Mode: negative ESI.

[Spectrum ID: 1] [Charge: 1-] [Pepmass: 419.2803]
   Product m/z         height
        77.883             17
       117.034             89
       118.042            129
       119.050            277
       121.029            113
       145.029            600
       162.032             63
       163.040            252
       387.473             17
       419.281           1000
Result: C25H39O5-; most likely C25H40O5 as [M-H]-. No structure assigned. Energy setting: 27.5.
Fragment ions: 419.281: precursor; 163.040: C9H7O3-; 162.032: C9H6O3-•; 145.029: C9H5O2-; 121.029: C7H5O2-; 119.050: C8H7O-; 118.042: C8H6O-•; 117.034: C8H5O-
Chance of each structure for C25H40O5 [M-H]-: O=C(C=Cc1ccc(O)cc1)OC(CCCCCCO)CCCCCCCCCO (18%); other (82%)

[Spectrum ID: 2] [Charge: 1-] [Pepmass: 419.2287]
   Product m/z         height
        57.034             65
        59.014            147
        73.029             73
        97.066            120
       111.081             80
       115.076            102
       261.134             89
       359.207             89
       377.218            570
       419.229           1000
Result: The ion is C20H35O9-. Energy setting: 27.5.
Fragment ions: 419.229: precursor; 377.218: C18H33O8-; 359.207: C18H31O7-; 261.134: C12H21O6-; 115.076: C6H11O2-; 111.081: C7H11O-; 97.066: C6H9O-; 73.029: C3H5O2-; 59.014: C2H3O2-; 57.034: C3H5O-

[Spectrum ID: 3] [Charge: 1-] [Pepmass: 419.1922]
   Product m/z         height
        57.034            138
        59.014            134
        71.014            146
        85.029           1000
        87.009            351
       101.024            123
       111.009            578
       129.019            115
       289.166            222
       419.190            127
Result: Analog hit: 1-Octen-3-yl primeveroside | C=CC(CCCCC)OC1OC(COC2OCC(O)C(O)C2O)C(O)C(O)C1O | [M-H]- | delta -2.0157 | -H2. Formula C19H32O10, [M-H]-. The scaffold is a hypothesis. Energy setting: 27.5.
Fragment ions: 419.190: precursor; 289.166: C14H25O6-; 129.019: C5H5O4-; 111.009: C5H3O3-; 101.024: C4H5O3-; 87.009: C3H3O3-; 85.029: C4H5O2-; 71.014: C3H3O2-; 59.014: C2H3O2-; 57.034: C3H5O-

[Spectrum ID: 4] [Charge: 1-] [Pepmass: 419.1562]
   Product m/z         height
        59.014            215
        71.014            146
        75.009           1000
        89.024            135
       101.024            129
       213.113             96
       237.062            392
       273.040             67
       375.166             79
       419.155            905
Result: C18H27O11-; most likely C18H28O11 as [M-H]-. No structure assigned. Energy setting: 27.5.
Fragment ions: 419.155: precursor; 375.166: C17H27O9-; 237.062: C8H13O8-; 213.113: C11H17O4-; 101.024: C4H5O3-; 89.024: C3H5O3-; 75.009: C2H3O3-; 71.014: C3H3O2-; 59.014: C2H3O2-

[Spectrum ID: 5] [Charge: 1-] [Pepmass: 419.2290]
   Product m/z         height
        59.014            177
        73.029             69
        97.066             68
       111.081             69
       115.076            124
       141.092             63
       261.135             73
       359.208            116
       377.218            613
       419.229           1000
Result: The ion is C20H35O9-. Energy setting: 27.5.
Fragment ions: 419.229: precursor; 377.218: C18H33O8-; 359.208: C18H31O7-; 261.135: C12H21O6-; 141.092: C8H13O2-; 115.076: C6H11O2-; 111.081: C7H11O-; 97.066: C6H9O-; 73.029: C3H5O2-; 59.014: C2H3O2-

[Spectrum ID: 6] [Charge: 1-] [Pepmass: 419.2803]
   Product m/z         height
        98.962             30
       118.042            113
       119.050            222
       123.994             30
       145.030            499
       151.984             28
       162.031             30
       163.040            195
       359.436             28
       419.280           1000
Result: C25H39O5-; most likely C25H40O5 as [M-H]-. No structure assigned. Energy setting: 27.5.
Fragment ions: 419.280: precursor; 163.040: C9H7O3-; 145.030: C9H5O2-; 119.050: C8H7O-; 118.042: C8H6O-•
Chance of each structure for C25H40O5 [M-H]-: O=C(C=Cc1ccc(O)cc1)OC(CCCCCCO)CCCCCCCCCO (18%); other (82%)

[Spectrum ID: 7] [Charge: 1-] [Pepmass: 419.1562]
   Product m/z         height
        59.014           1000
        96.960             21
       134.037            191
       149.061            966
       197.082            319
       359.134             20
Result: Ion formula probably C18H27O11-. Energy setting: 27.5.
Fragment ions: 197.082: C10H13O4-; 149.061: C9H9O2-; 134.037: C8H6O2-•; 59.014: C2H3O2-

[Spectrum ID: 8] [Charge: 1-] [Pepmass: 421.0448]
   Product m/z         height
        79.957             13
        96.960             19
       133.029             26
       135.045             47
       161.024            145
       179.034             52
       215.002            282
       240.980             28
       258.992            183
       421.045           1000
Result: C15H17O12S-; most likely C15H18O12S as [M-H]-. No structure assigned. Energy setting: 27.5.
Fragment ions: 421.045: precursor; 258.992: C9H7O7S-; 215.002: C8H7O5S-; 161.024: C9H5O3-; 135.045: C8H7O2-; 133.029: C8H5O2-; 96.960: HO4S-

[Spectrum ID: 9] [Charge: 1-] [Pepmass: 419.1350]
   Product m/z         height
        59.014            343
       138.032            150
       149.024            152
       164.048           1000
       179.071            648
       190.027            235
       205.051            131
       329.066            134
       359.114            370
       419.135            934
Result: The ion is C21H23O9-. Energy setting: 27.5.
Fragment ions: 419.135: precursor; 359.114: C19H19O7-; 205.051: C11H9O4-; 190.027: C10H6O4-•; 179.071: C10H11O3-; 164.048: C9H8O3-•; 149.024: C8H5O3-; 138.032: C7H6O3-•; 59.014: C2H3O2-

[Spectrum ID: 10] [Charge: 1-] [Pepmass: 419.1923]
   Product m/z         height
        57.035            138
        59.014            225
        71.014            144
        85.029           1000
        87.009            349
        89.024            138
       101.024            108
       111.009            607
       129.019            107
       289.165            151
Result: C19H31O10-; most likely C19H32O10 as [M-H]-. No structure assigned. Energy setting: 27.5.
Fragment ions: 129.019: C5H5O4-; 111.009: C5H3O3-; 101.024: C4H5O3-; 89.024: C3H5O3-; 87.009: C3H3O3-; 85.029: C4H5O2-; 71.014: C3H3O2-; 59.014: C2H3O2-; 57.035: C3H5O-

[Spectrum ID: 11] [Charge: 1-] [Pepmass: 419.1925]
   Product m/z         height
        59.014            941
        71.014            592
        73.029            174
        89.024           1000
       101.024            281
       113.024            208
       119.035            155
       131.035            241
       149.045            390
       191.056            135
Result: C19H31O10-; most likely C19H32O10 as [M-H]-. No structure assigned. Energy setting: 27.5.
Fragment ions: 191.056: C7H11O6-; 149.045: C5H9O5-; 131.035: C5H7O4-; 119.035: C4H7O4-; 113.024: C5H5O3-; 101.024: C4H5O3-; 89.024: C3H5O3-; 73.029: C3H5O2-; 71.014: C3H3O2-; 59.014: C2H3O2-

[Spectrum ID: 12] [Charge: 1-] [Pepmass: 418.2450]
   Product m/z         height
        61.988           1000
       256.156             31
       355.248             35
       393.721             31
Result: The ion is C20H36NO8-. Energy setting: 27.5.

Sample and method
Source given for the study: Selaginella moellendorffii
Acquired on: Q Exactive
Data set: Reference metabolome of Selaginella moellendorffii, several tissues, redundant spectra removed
